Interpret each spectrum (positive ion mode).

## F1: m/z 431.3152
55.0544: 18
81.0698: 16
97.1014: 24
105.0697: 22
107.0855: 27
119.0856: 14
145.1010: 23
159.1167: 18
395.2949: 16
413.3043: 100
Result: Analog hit: Deoxycholic acid | CC(CCC(=O)O)C1CCC2C3CCC4CC(O)CCC4(C)C3CC(O)C12C | [M+H-H2O]+ | delta +56.0262 | +C3H4O. 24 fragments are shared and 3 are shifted. Ion formula C27H43O4+. Treat the relationship as a lead only. It comes off at 6.2 min.
Annotated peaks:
- m/z 55.0544 C4H7+
- m/z 81.0698 C6H9+
- m/z 105.0697 C8H9+
- m/z 107.0855 C8H11+
- m/z 119.0856 C9H11+
- m/z 145.1010 C11H13+
- m/z 159.1167 C12H15+
- m/z 395.2949 C27H39O2+ (2 H2O lost)
- m/z 413.3043 C27H41O3+ (H2O lost)

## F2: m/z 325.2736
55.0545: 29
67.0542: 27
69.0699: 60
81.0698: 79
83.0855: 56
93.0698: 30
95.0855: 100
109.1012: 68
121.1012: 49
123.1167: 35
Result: Level 3: related to the [M+H-H2O]+ ion of 8-hydroxy-8-(3-octyloxiran-2-yl)octanoic acid, CCCCCCCCC1OC1C(O)CCCCCCC(=O)O, with +C2H4 (+28.0313 Da). (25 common, 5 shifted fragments) Ion formula C20H37O3+. Suggests C2H4 more (chain two carbons longer, or two methyls). The formula is firmer than the structure. It comes off at 6.4 min.
Annotated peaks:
- m/z 55.0545 C4H7+
- m/z 67.0542 C5H7+
- m/z 69.0699 C5H9+
- m/z 81.0698 C6H9+
- m/z 83.0855 C6H11+
- m/z 93.0698 C7H9+
- m/z 95.0855 C7H11+
- m/z 109.1012 C8H13+
- m/z 121.1012 C9H13+
- m/z 123.1167 C9H15+

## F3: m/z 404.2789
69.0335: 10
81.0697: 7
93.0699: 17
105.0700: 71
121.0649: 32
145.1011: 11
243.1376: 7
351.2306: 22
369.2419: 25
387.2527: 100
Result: Likely formula C24H34O4 ([M+NH4]+, ion C24H38NO4+). Class: Steroids and steroid derivatives. It comes off at 6.3 min.
Chance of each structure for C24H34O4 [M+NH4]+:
- 3,12-Dioxo-5beta-chol-14-en-24-oic Acid, CC(CCC(=O)O)C1CC=C2C3CCC4CC(=O)CCC4(C)C3CC(=O)C21C, p=37%
- CC12CCC3(CO3)CC1CCC1C2CCC2(C)C(C3=CC(=O)OC3)CCC12O, p=6%
- Bufalin, CC12CCC(O)CC1CCC1C2CCC2(C)C(c3ccc(=O)oc3)CCC12O, p=4%
- other, p=53%
Annotated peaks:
- m/z 69.0335 C4H5O+
- m/z 81.0697 C6H9+
- m/z 93.0699 C7H9+
- m/z 105.0700 C8H9+
- m/z 121.0649 C8H9O+
- m/z 145.1011 C11H13+
- m/z 243.1376 C16H19O2+
- m/z 351.2306 C24H31O2+ (2 H2O + NH3 lost)
- m/z 369.2419 C24H33O3+ (H2O + NH3 lost)
- m/z 387.2527 C24H35O4+ (NH3 lost)

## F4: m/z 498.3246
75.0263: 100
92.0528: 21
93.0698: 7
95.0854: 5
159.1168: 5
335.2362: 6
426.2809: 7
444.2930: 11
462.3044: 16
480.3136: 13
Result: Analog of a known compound (CSCCNC1CCC2(C)C(C1)CC(O)C1C2CC(O)C2(C)C(C(C)CCC(=O)O)CCC12); mass difference +15.9949, +O. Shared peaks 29, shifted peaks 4. That gives C27H47NO5S ([M+H]+). Reads as an extra oxygen (hydroxylated or oxidized form). The scaffold is a hypothesis. It comes off at 5.6 min.
Annotated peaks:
- m/z 75.0263 C3H7S+
- m/z 92.0528 C3H10NS+
- m/z 93.0698 C7H9+
- m/z 95.0854 C7H11+
- m/z 159.1168 C12H15+
- m/z 335.2362 C24H31O+
- m/z 462.3044 C27H44NO3S+ (2 H2O lost)
- m/z 480.3136 C27H46NO4S+ (H2O lost)

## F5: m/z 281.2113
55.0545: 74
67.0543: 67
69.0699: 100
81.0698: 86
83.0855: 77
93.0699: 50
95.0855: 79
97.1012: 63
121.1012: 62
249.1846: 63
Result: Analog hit: FA 18:2;O | [M+H-H2O]+ | delta +1.9793 | +O -CH2. 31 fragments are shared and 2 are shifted. That gives C17H29O3+. The link is tentative. It comes off at 6.2 min.
Annotated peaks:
- m/z 55.0545 C4H7+
- m/z 67.0543 C5H7+
- m/z 69.0699 C5H9+
- m/z 81.0698 C6H9+
- m/z 83.0855 C6H11+
- m/z 93.0699 C7H9+
- m/z 95.0855 C7H11+
- m/z 97.1012 C7H13+
- m/z 121.1012 C9H13+

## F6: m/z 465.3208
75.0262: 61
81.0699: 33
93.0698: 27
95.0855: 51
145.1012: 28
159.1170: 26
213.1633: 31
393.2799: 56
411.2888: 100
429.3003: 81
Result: Composition C27H45O6+; not identified further. Class: Steroids and steroid derivatives. It comes off at 5.8 min.
Annotated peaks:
- m/z 81.0699 C6H9+
- m/z 93.0698 C7H9+
- m/z 95.0855 C7H11+
- m/z 145.1012 C11H13+
- m/z 159.1170 C12H15+
- m/z 213.1633 C16H21+
- m/z 393.2799 C27H37O2+ (H8O4 lost)
- m/z 411.2888 C27H39O3+ (3 H2O lost)
- m/z 429.3003 C27H41O4+ (2 H2O lost)

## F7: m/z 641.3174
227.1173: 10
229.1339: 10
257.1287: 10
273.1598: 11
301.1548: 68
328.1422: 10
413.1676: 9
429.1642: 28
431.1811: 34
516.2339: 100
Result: No confident match or formula. It comes off at 5.8 min.

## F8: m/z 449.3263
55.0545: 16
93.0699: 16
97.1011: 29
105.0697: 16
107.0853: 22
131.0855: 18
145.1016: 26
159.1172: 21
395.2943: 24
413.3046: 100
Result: Level 3: related to the [M+H-H2O]+ ion of cholic acid, CC(CCC(=O)O)C1CCC2C3C(O)CC4CC(O)CCC4(C)C3CC(O)C12C, with +C3H6O (+58.0419 Da). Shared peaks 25, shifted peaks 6. That gives C27H45O5+. The link is tentative. It comes off at 6.1 min.
Annotated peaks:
- m/z 55.0545 C4H7+
- m/z 93.0699 C7H9+
- m/z 105.0697 C8H9+
- m/z 107.0853 C8H11+
- m/z 131.0855 C10H11+
- m/z 145.1016 C11H13+
- m/z 159.1172 C12H15+
- m/z 395.2943 C27H39O2+ (3 H2O lost)
- m/z 413.3046 C27H41O3+ (2 H2O lost)

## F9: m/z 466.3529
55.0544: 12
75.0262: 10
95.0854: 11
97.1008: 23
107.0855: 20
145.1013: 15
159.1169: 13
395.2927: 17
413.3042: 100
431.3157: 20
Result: Level 3: related to the [M+NH4]+ ion of 3-Dehydrocholic acid, CC(CCC(=O)O)C1CCC2C3C(O)CC4CC(=O)CCC4(C)C3CC(O)C12C, with +C3H6 (+42.0470 Da). (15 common, 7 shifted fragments) That gives C27H44O5 ([M+NH4]+). Treat the relationship as a lead only. It comes off at 6.1 min.
Annotated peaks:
- m/z 55.0544 C4H7+
- m/z 95.0854 C7H11+
- m/z 97.1008 C7H13+
- m/z 107.0855 C8H11+
- m/z 145.1013 C11H13+
- m/z 159.1169 C12H15+
- m/z 413.3042 C27H41O3+ (2 H2O + NH3 lost)

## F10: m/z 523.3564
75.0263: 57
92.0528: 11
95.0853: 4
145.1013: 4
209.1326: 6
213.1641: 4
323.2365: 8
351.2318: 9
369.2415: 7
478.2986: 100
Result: Composition C29H51N2O4S+; not identified further. This ion alone may not settle the call. It comes off at 5.7 min.
Annotated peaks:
- m/z 75.0263 C3H7S+
- m/z 92.0528 C3H10NS+
- m/z 95.0853 C7H11+
- m/z 145.1013 C11H13+
- m/z 213.1641 C16H21+
- m/z 323.2365 C15H35N2O3S+
- m/z 351.2318 C16H35N2O4S+
- m/z 478.2986 C27H44NO4S+ (C2H7N lost)

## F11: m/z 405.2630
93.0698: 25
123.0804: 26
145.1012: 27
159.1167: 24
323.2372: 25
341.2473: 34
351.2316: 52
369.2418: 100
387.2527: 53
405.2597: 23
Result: Level 3: related to the [M+H]+ ion of Dehydrocholic acid, CC(CCC(=O)O)C1CCC2C3C(=O)CC4CC(=O)CCC4(C)C3CC(=O)C12C, with +H2 (+2.0157 Da). 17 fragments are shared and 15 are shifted. Ion C24H37O5+, neutral C24H36O5. Treat the relationship as a lead only. It comes off at 5.6 min.
Annotated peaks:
- m/z 93.0698 C7H9+
- m/z 123.0804 C8H11O+
- m/z 145.1012 C11H13+
- m/z 159.1167 C12H15+
- m/z 323.2372 C23H31O+ (CH6O4 lost)
- m/z 341.2473 C23H33O2+ (CH2O2 + H2O lost)
- m/z 351.2316 C24H31O2+ (3 H2O lost)
- m/z 369.2418 C24H33O3+ (2 H2O lost)
- m/z 387.2527 C24H35O4+ (H2O lost)
- m/z 405.2597 C24H37O5+ precursor

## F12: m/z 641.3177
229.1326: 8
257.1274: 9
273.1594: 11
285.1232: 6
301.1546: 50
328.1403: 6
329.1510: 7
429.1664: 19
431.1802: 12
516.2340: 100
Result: No annotation. It comes off at 6.0 min.

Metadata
Organism: Mus musculus
MS platform: Q Exactive
Genotype: Baat knockout
Extract: 70% methanol
Material: feces
Title: BAAT knockout mouse metabolome
Repository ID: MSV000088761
